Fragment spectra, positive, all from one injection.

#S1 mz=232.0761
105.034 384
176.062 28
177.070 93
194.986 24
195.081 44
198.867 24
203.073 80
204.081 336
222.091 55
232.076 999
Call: The ion is C16H10NO+. Likely class: Benzene and substituted derivatives. Retention time: 7.0 min.
Assigned peaks: 105.034: C7H5O+; 177.070: C14H9+; 203.073: C15H9N+•; 204.081: C15H10N+; 232.076: C16H10NO+ precursor

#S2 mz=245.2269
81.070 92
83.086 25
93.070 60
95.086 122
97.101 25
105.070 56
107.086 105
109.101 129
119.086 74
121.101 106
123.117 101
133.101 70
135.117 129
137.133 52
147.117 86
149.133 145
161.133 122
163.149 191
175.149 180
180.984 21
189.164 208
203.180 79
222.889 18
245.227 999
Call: The ion is C18H29+. Retention time: 7.0 min.
Assigned peaks: 81.070: C6H9+; 83.086: C6H11+; 93.070: C7H9+; 95.086: C7H11+; 97.101: C7H13+; 105.070: C8H9+; 107.086: C8H11+; 109.101: C8H13+; 119.086: C9H11+; 123.117: C9H15+; 133.101: C10H13+; 135.117: C10H15+; 137.133: C10H17+; 147.117: C11H15+; 149.133: C11H17+; 161.133: C12H17+; 163.149: C12H19+; 175.149: C13H19+; 189.164: C14H21+; 203.180: C15H23+; 245.227: C18H29+ precursor

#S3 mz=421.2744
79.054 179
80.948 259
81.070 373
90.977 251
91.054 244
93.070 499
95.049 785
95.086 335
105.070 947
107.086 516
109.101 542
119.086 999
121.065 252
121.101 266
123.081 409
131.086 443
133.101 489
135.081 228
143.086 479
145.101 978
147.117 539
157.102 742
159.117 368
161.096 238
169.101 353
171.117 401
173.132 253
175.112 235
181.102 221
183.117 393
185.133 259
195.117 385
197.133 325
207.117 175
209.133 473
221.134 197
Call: Tentative composition C28H37O3+. Retention time: 7.3 min.
Assigned peaks: 79.054: C6H7+; 81.070: C6H9+; 91.054: C7H7+; 93.070: C7H9+; 95.049: C6H7O+; 95.086: C7H11+; 105.070: C8H9+; 107.086: C8H11+; 109.101: C8H13+; 119.086: C9H11+; 121.065: C8H9O+; 123.081: C8H11O+; 131.086: C10H11+; 133.101: C10H13+; 135.081: C9H11O+; 143.086: C11H11+; 145.101: C11H13+; 147.117: C11H15+; 157.102: C12H13+; 159.117: C12H15+; 161.096: C11H13O+; 169.101: C13H13+; 171.117: C13H15+; 173.132: C13H17+; 175.112: C12H15O+; 181.102: C14H13+; 183.117: C14H15+; 185.133: C14H17+; 195.117: C15H15+; 197.133: C15H17+; 207.117: C16H15+; 209.133: C16H17+; 221.134: C17H17+

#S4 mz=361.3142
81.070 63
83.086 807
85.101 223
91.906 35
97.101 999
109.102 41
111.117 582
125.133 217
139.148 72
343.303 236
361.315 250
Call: Best formula C21H44O2S as [M+H]+; not identified further. Retention time: 7.3 min.
Assigned peaks: 81.070: C6H9+; 83.086: C6H11+; 85.101: C6H13+; 97.101: C7H13+; 109.102: C8H13+; 111.117: C8H15+; 125.133: C9H17+; 139.148: C10H19+; 343.303: C21H43OS+; 361.315: C21H45O2S+ precursor

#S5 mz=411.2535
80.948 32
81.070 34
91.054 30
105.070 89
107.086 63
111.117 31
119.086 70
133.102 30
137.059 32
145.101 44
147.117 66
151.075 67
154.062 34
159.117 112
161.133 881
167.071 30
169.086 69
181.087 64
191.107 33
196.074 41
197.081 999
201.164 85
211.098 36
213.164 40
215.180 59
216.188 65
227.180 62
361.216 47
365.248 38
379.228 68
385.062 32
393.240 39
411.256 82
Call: The ion is C26H35O4+. Retention time: 7.4 min.
Assigned peaks: 105.070: C8H9+; 107.086: C8H11+; 119.086: C9H11+; 145.101: C11H13+; 147.117: C11H15+; 151.075: C9H11O2+; 159.117: C12H15+; 161.133: C12H17+; 169.086: C9H13O3+; 181.087: C10H13O3+; 197.081: C10H13O4+; 201.164: C15H21+; 215.180: C16H23+; 227.180: C17H23+; 361.216: C25H29O2+; 379.228: C25H31O3+; 411.256: C26H35O4+ precursor

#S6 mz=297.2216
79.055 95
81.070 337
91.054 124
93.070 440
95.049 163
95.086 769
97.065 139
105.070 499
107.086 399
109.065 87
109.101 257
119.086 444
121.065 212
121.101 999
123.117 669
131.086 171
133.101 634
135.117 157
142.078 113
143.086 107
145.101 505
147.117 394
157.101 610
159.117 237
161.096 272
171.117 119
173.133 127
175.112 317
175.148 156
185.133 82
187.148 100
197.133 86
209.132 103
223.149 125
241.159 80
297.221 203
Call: The ion is C21H29O+. Retention time: 7.4 min.
Assigned peaks: 79.055: C6H7+; 81.070: C6H9+; 91.054: C7H7+; 93.070: C7H9+; 95.049: C6H7O+; 95.086: C7H11+; 97.065: C6H9O+; 105.070: C8H9+; 107.086: C8H11+; 109.065: C7H9O+; 109.101: C8H13+; 119.086: C9H11+; 121.065: C8H9O+; 123.117: C9H15+; 131.086: C10H11+; 133.101: C10H13+; 135.117: C10H15+; 142.078: C11H10+•; 143.086: C11H11+; 145.101: C11H13+; 147.117: C11H15+; 157.101: C12H13+; 159.117: C12H15+; 161.096: C11H13O+; 171.117: C13H15+; 173.133: C13H17+; 175.112: C12H15O+; 175.148: C13H19+; 185.133: C14H17+; 187.148: C14H19+; 197.133: C15H17+; 209.132: C16H17+; 223.149: C17H19+; 241.159: C17H21O+; 297.221: C21H29O+ precursor

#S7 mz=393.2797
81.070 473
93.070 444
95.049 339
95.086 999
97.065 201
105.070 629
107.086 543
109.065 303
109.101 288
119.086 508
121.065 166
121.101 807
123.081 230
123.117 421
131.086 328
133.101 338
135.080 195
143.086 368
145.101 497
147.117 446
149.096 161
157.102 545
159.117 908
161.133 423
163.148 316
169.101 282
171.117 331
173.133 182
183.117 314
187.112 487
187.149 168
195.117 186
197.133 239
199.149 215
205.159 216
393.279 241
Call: Tentative composition C27H37O2+. Retention time: 7.6 min.
Assigned peaks: 81.070: C6H9+; 93.070: C7H9+; 95.049: C6H7O+; 95.086: C7H11+; 97.065: C6H9O+; 105.070: C8H9+; 107.086: C8H11+; 109.065: C7H9O+; 109.101: C8H13+; 119.086: C9H11+; 121.065: C8H9O+; 123.081: C8H11O+; 123.117: C9H15+; 131.086: C10H11+; 133.101: C10H13+; 135.080: C9H11O+; 143.086: C11H11+; 145.101: C11H13+; 147.117: C11H15+; 149.096: C10H13O+; 157.102: C12H13+; 159.117: C12H15+; 161.133: C12H17+; 163.148: C12H19+; 169.101: C13H13+; 171.117: C13H15+; 173.133: C13H17+; 183.117: C14H15+; 187.112: C13H15O+; 187.149: C14H19+; 195.117: C15H15+; 197.133: C15H17+; 199.149: C15H19+; 205.159: C14H21O+; 393.279: C27H37O2+ precursor

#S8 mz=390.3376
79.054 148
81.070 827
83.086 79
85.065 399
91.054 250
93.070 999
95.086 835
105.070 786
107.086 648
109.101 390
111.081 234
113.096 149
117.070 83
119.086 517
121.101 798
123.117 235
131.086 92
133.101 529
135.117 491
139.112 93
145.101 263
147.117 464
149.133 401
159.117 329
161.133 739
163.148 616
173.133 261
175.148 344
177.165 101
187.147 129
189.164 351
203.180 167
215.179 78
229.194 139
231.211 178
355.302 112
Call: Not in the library, but it fragments like rosiptor (C=C1CCC2C(CN)C(C3(C)CCC(O)CC3CO)CCC12C) offset by +68.0626 = +C5H8. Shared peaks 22, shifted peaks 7. Likely C25H43NO2, observed as [M+H]+. The scaffold is a hypothesis. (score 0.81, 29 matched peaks). Retention time: 7.6 min.
Assigned peaks: 79.054: C6H7+; 81.070: C6H9+; 83.086: C6H11+; 91.054: C7H7+; 93.070: C7H9+; 95.086: C7H11+; 105.070: C8H9+; 107.086: C8H11+; 109.101: C8H13+; 111.081: C7H11O+; 117.070: C9H9+; 119.086: C9H11+; 123.117: C9H15+; 131.086: C10H11+; 133.101: C10H13+; 135.117: C10H15+; 145.101: C11H13+; 147.117: C11H15+; 149.133: C11H17+; 159.117: C12H15+; 161.133: C12H17+; 163.148: C12H19+; 173.133: C13H17+; 175.148: C13H19+; 189.164: C14H21+; 203.180: C15H23+; 215.179: C16H23+; 229.194: C17H25+; 231.211: C17H27+

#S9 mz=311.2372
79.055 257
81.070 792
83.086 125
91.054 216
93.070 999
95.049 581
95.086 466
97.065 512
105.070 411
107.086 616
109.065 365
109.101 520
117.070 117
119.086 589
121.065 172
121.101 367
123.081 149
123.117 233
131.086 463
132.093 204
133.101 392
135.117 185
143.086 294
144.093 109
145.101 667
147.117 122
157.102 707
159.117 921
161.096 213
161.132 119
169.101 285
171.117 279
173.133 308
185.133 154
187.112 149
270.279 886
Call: The ion is C22H31O+. Retention time: 7.7 min.
Structure candidates, most likely first: Desogestrel, C#CC1(O)CCC2C3CCC4=CCCCC4C3C(=C)CC21CC as [M+H]+ (0.07); CC(C=CC=C(C)C1=CC2=C(C)CCCC2(C)CCC1)=CC=O as [M+H]+ (0.07); CC(C=CC=C(C)C1=CC2=C(CCC1)CCCC2(C)C)=CC=O as [M+H]+ (0.06); CC12Cc3cocc3CC1CCC1C2CCC2(C)C1CCC2(C)O as [M+H-H2O]+ (0.04); not listed (0.76)
Assigned peaks: 79.055: C6H7+; 81.070: C6H9+; 83.086: C6H11+; 91.054: C7H7+; 93.070: C7H9+; 95.049: C6H7O+; 95.086: C7H11+; 97.065: C6H9O+; 105.070: C8H9+; 107.086: C8H11+; 109.065: C7H9O+; 109.101: C8H13+; 117.070: C9H9+; 119.086: C9H11+; 121.065: C8H9O+; 123.081: C8H11O+; 123.117: C9H15+; 131.086: C10H11+; 132.093: C10H12+•; 133.101: C10H13+; 135.117: C10H15+; 143.086: C11H11+; 144.093: C11H12+•; 145.101: C11H13+; 147.117: C11H15+; 157.102: C12H13+; 159.117: C12H15+; 161.096: C11H13O+; 161.132: C12H17+; 169.101: C13H13+; 171.117: C13H15+; 173.133: C13H17+; 185.133: C14H17+; 187.112: C13H15O+

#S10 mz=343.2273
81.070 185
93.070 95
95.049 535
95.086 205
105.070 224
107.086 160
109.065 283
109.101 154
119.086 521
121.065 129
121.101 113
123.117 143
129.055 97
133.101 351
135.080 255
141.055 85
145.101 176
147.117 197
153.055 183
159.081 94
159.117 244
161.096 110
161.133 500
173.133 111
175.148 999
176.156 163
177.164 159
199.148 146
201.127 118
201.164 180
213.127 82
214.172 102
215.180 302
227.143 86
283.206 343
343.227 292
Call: The ion is C22H31O3+. Retention time: 7.7 min.
Assigned peaks: 81.070: C6H9+; 93.070: C7H9+; 95.049: C6H7O+; 95.086: C7H11+; 105.070: C8H9+; 107.086: C8H11+; 109.065: C7H9O+; 109.101: C8H13+; 119.086: C9H11+; 121.065: C8H9O+; 123.117: C9H15+; 129.055: C6H9O3+; 133.101: C10H13+; 135.080: C9H11O+; 141.055: C7H9O3+; 145.101: C11H13+; 147.117: C11H15+; 153.055: C8H9O3+; 159.081: C11H11O+; 159.117: C12H15+; 161.096: C11H13O+; 161.133: C12H17+; 173.133: C13H17+; 175.148: C13H19+; 176.156: C13H20+•; 177.164: C13H21+; 199.148: C15H19+; 201.127: C14H17O+; 201.164: C15H21+; 213.127: C15H17O+; 214.172: C16H22+•; 215.180: C16H23+; 227.143: C16H19O+; 283.206: C20H27O+; 343.227: C22H31O3+ precursor

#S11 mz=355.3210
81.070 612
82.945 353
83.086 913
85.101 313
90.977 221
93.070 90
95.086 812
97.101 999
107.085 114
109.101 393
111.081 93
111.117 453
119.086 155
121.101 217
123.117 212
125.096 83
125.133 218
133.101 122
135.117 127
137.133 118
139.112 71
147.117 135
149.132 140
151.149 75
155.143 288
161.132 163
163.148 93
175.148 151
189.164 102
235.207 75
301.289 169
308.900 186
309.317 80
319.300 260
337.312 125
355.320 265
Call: The ion is C22H43O3+. Retention time: 7.8 min.
Assigned peaks: 81.070: C6H9+; 83.086: C6H11+; 85.101: C6H13+; 93.070: C7H9+; 95.086: C7H11+; 97.101: C7H13+; 107.085: C8H11+; 109.101: C8H13+; 111.081: C7H11O+; 111.117: C8H15+; 119.086: C9H11+; 123.117: C9H15+; 125.096: C8H13O+; 125.133: C9H17+; 133.101: C10H13+; 135.117: C10H15+; 137.133: C10H17+; 139.112: C9H15O+; 147.117: C11H15+; 149.132: C11H17+; 151.149: C11H19+; 155.143: C10H19O+; 161.132: C12H17+; 163.148: C12H19+; 175.148: C13H19+; 189.164: C14H21+; 301.289: C22H37+; 319.300: C22H39O+; 337.312: C22H41O2+; 355.320: C22H43O3+ precursor

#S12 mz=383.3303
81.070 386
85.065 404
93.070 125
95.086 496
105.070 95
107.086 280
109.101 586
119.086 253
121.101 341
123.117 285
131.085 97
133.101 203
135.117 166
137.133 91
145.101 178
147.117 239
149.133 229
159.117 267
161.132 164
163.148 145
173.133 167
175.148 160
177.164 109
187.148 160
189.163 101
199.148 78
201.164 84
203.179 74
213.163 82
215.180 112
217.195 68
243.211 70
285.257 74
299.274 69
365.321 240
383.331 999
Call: The ion is C27H43O+. Retention time: 8.0 min.
Assigned peaks: 81.070: C6H9+; 85.065: C5H9O+; 93.070: C7H9+; 95.086: C7H11+; 105.070: C8H9+; 107.086: C8H11+; 109.101: C8H13+; 119.086: C9H11+; 123.117: C9H15+; 131.085: C10H11+; 133.101: C10H13+; 135.117: C10H15+; 137.133: C10H17+; 145.101: C11H13+; 147.117: C11H15+; 149.133: C11H17+; 159.117: C12H15+; 161.132: C12H17+; 163.148: C12H19+; 173.133: C13H17+; 175.148: C13H19+; 177.164: C13H21+; 187.148: C14H19+; 189.163: C14H21+; 199.148: C15H19+; 201.164: C15H21+; 203.179: C15H23+; 213.163: C16H21+; 215.180: C16H23+; 217.195: C16H25+; 243.211: C18H27+; 285.257: C21H33+; 299.274: C22H35+; 365.321: C27H41+; 383.331: C27H43O+ precursor

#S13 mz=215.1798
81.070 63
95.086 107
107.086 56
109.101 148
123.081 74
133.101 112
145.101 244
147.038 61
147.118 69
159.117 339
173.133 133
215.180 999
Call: The ion is C16H23+. Another ion of the same compound would help confirm this. Retention time: 8.0 min.
Assigned peaks: 81.070: C6H9+; 95.086: C7H11+; 107.086: C8H11+; 109.101: C8H13+; 133.101: C10H13+; 145.101: C11H13+; 147.118: C11H15+; 159.117: C12H15+; 173.133: C13H17+; 215.180: C16H23+ precursor

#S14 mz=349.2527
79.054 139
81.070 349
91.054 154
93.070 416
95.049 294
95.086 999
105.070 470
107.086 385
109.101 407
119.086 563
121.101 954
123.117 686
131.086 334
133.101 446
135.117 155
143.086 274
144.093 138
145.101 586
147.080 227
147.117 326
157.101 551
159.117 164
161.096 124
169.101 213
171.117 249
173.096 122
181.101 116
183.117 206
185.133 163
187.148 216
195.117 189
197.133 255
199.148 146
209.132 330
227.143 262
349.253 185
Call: The ion is C25H33O+. Retention time: 8.0 min.
Structure candidates, most likely first: CC(C=O)=CC=CC=C(C)C=CC=C(C)C=CC1C(C)=CC(O)CC1(C)C as [M+H-H2O]+ (0.09); CC(C=O)=CC=CC=C(C)C=CC=C(C)C=CC1C(C)=CC=CC1(C)C as [M+H]+ (in silico) (0.04); CC(C)=CC=CC(C)=CC=CC(C)=CC=CC=C(C)C=CC=C(C)C=O as [M+H]+ (in silico) (0.03); not listed (0.84)
Assigned peaks: 79.054: C6H7+; 81.070: C6H9+; 91.054: C7H7+; 93.070: C7H9+; 95.049: C6H7O+; 95.086: C7H11+; 105.070: C8H9+; 107.086: C8H11+; 109.101: C8H13+; 119.086: C9H11+; 123.117: C9H15+; 131.086: C10H11+; 133.101: C10H13+; 135.117: C10H15+; 143.086: C11H11+; 144.093: C11H12+•; 145.101: C11H13+; 147.080: C10H11O+; 147.117: C11H15+; 157.101: C12H13+; 159.117: C12H15+; 161.096: C11H13O+; 169.101: C13H13+; 171.117: C13H15+; 173.096: C12H13O+; 181.101: C14H13+; 183.117: C14H15+; 185.133: C14H17+; 187.148: C14H19+; 195.117: C15H15+; 197.133: C15H17+; 199.148: C15H19+; 209.132: C16H17+; 227.143: C16H19O+; 349.253: C25H33O+ precursor

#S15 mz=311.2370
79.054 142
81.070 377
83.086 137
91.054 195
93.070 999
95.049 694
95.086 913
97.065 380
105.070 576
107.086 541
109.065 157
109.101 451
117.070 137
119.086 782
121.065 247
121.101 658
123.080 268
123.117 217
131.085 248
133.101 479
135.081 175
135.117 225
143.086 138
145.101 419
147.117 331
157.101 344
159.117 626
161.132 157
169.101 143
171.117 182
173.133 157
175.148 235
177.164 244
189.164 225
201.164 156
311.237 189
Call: The ion is C22H31O+. Retention time: 8.0 min.
Structure candidates, most likely first: Desogestrel, C#CC1(O)CCC2C3CCC4=CCCCC4C3C(=C)CC21CC as [M+H]+ (0.07); CC(C=CC=C(C)C1=CC2=C(C)CCCC2(C)CCC1)=CC=O as [M+H]+ (0.07); CC(C=CC=C(C)C1=CC2=C(CCC1)CCCC2(C)C)=CC=O as [M+H]+ (0.06); CC12Cc3cocc3CC1CCC1C2CCC2(C)C1CCC2(C)O as [M+H-H2O]+ (0.04); not listed (0.76)
Assigned peaks: 79.054: C6H7+; 81.070: C6H9+; 83.086: C6H11+; 91.054: C7H7+; 93.070: C7H9+; 95.049: C6H7O+; 95.086: C7H11+; 97.065: C6H9O+; 105.070: C8H9+; 107.086: C8H11+; 109.065: C7H9O+; 109.101: C8H13+; 117.070: C9H9+; 119.086: C9H11+; 121.065: C8H9O+; 123.080: C8H11O+; 123.117: C9H15+; 131.085: C10H11+; 133.101: C10H13+; 135.081: C9H11O+; 135.117: C10H15+; 143.086: C11H11+; 145.101: C11H13+; 147.117: C11H15+; 157.101: C12H13+; 159.117: C12H15+; 161.132: C12H17+; 169.101: C13H13+; 171.117: C13H15+; 173.133: C13H17+; 175.148: C13H19+; 177.164: C13H21+; 189.164: C14H21+; 201.164: C15H21+; 311.237: C22H31O+ precursor

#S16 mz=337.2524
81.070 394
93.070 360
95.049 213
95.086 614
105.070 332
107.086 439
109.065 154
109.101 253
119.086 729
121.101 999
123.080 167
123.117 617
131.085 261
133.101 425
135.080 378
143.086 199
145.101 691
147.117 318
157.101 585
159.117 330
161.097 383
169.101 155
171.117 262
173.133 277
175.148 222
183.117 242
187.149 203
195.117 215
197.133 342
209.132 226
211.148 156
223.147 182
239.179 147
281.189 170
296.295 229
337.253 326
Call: Tentative composition C24H33O+. Retention time: 8.1 min.
Assigned peaks: 81.070: C6H9+; 93.070: C7H9+; 95.049: C6H7O+; 95.086: C7H11+; 105.070: C8H9+; 107.086: C8H11+; 109.065: C7H9O+; 109.101: C8H13+; 119.086: C9H11+; 123.080: C8H11O+; 123.117: C9H15+; 131.085: C10H11+; 133.101: C10H13+; 135.080: C9H11O+; 143.086: C11H11+; 145.101: C11H13+; 147.117: C11H15+; 157.101: C12H13+; 159.117: C12H15+; 161.097: C11H13O+; 169.101: C13H13+; 171.117: C13H15+; 173.133: C13H17+; 175.148: C13H19+; 183.117: C14H15+; 187.149: C14H19+; 195.117: C15H15+; 197.133: C15H17+; 209.132: C16H17+; 211.148: C16H19+; 223.147: C17H19+; 239.179: C18H23+; 281.189: C20H25O+; 337.253: C24H33O+ precursor

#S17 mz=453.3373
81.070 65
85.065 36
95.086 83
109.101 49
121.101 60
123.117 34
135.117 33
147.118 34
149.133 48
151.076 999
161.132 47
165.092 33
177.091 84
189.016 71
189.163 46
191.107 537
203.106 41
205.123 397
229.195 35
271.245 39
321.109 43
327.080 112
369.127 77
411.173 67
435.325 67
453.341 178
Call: The ion is C30H45O3+. Retention time: 8.1 min.
Assigned peaks: 81.070: C6H9+; 95.086: C7H11+; 109.101: C8H13+; 149.133: C11H17+; 151.076: C9H11O2+; 161.132: C12H17+; 177.091: C11H13O2+; 189.163: C14H21+; 191.107: C12H15O2+; 203.106: C13H15O2+; 205.123: C13H17O2+; 435.325: C30H43O2+; 453.341: C30H45O3+ precursor

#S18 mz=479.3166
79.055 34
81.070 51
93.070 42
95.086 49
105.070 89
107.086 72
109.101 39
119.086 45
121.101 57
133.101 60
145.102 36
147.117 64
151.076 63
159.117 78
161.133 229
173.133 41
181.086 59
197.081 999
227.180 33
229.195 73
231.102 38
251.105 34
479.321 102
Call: Tentative composition C31H43O4+. Another ion of the same compound would help confirm this. Retention time: 8.2 min.
Assigned peaks: 81.070: C6H9+; 93.070: C7H9+; 95.086: C7H11+; 105.070: C8H9+; 107.086: C8H11+; 119.086: C9H11+; 133.101: C10H13+; 147.117: C11H15+; 151.076: C9H11O2+; 159.117: C12H15+; 161.133: C12H17+; 173.133: C13H17+; 181.086: C10H13O3+; 197.081: C10H13O4+; 229.195: C17H25+; 479.321: C31H43O4+ precursor

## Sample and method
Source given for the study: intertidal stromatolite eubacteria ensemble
MS platform: Q Exactive
Preparation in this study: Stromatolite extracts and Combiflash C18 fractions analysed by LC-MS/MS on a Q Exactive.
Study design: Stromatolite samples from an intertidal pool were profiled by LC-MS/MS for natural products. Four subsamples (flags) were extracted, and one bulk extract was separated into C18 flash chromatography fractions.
Setting: intertidal pool
Project: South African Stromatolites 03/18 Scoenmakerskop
